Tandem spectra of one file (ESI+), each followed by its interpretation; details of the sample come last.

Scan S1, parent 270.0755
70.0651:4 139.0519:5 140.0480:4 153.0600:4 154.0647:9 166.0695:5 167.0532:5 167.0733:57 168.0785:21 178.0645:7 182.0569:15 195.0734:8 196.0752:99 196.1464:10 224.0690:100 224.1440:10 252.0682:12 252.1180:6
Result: C15H12NO4+; most likely C15H11NO4 as [M+H]+. No structure assigned. Estimated probability 0.92. Elutes at 737 s.
Assigned peaks: 154.0647: C11H8N+ | 178.0645: C13H8N+ (C2H4O4 lost) | 196.0752: C13H10NO+ (C2H2O3 lost) | 224.0690: C14H10NO2+ (CH2O2 lost)

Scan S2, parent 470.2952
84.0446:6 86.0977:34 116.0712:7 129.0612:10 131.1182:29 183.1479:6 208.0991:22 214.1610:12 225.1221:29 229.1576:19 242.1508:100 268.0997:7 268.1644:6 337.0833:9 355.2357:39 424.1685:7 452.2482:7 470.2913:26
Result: C22H40N5O6+; most likely C22H39N5O6 as [M+H]+. No structure assigned. Estimated probability 0.95. Elutes at 737 s.
Structure candidates for C22H39N5O6 [M+H]+, most likely first: 6% CC(C)CC(N)C(=O)NC(CCC(N)=O)C(=O)NC(CC(C)C)C(=O)N1CCCC1C(=O)O (in silico) | 4% CCC(C)C(NC(=O)C(CCC(N)=O)NC(=O)C(N)CC(C)C)C(=O)N1CCCC1C(=O)O (in silico) | 90% other
Assigned peaks: 84.0446: C4H6NO+ | 86.0977: C5H12N+ | 116.0712: C5H10NO2+ | 131.1182: C6H15N2O+ | 242.1508: C11H20N3O3+ | 268.1644: C13H22N3O3+ | 355.2357: C17H31N4O4+

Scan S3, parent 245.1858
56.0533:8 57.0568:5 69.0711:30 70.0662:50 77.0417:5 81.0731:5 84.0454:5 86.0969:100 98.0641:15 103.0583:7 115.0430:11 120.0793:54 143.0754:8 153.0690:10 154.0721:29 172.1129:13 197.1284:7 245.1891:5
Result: C12H25N2O3+; most likely C12H24N2O3 as [M+H]+. No structure assigned. Estimated probability 0.96. Elutes at 739 s.
Structure candidates for C12H24N2O3 [M+H]+, most likely first: 8% Isoleucylisoleucine, CCC(C)C(N)C(=O)NC(C(=O)O)C(C)CC | 6% H-Leu-Ile-OH, CCC(C)C(NC(=O)C(N)CC(C)C)C(=O)O | 5% Leucylleucine, CC(C)CC(N)C(=O)NC(CC(C)C)C(=O)O | 4% H-Ile-Leu-OH, CCC(C)C(N)C(=O)NC(CC(C)C)C(=O)O | 77% other
Assigned peaks: 69.0711: C5H9+ | 70.0662: C4H8N+ | 84.0454: C4H6NO+ | 86.0969: C5H12N+ | 197.1284: C10H17N2O2+ (C2H8O lost) | 245.1891: precursor

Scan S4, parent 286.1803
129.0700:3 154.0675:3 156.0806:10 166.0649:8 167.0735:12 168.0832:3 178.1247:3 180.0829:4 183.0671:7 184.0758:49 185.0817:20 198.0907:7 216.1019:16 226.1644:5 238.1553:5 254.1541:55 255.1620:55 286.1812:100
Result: Ion C18H24NO2+; neutral C18H23NO2, RDBE 8; structure open. Elutes at 740 s.
Assigned peaks: 129.0700: C10H9+ | 156.0806: C11H10N+ | 184.0758: C12H10NO+ | 198.0907: C13H12NO+ (C5H12O lost) | 216.1019: C13H14NO2+ (C5H10 lost) | 254.1541: C17H20NO+ (CH4O lost) | 286.1812: precursor

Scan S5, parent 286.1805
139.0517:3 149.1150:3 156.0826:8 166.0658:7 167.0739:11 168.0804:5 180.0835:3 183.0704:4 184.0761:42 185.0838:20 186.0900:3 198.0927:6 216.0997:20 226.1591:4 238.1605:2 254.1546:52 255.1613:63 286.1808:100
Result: Level 4: C18H23NO2 | [M+H]+. Elutes at 741 s.
Assigned peaks: 168.0804: C12H10N+ | 184.0761: C12H10NO+ | 198.0927: C13H12NO+ (C5H12O lost) | 226.1591: C16H20N+ (C2H4O2 lost) | 254.1546: C17H20NO+ (CH4O lost) | 286.1808: precursor

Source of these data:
Source given for the study: vinegar
Acquired on: Agilent 5977B,  TripleTOF5600
This injection: material: commercial vinegar
Title: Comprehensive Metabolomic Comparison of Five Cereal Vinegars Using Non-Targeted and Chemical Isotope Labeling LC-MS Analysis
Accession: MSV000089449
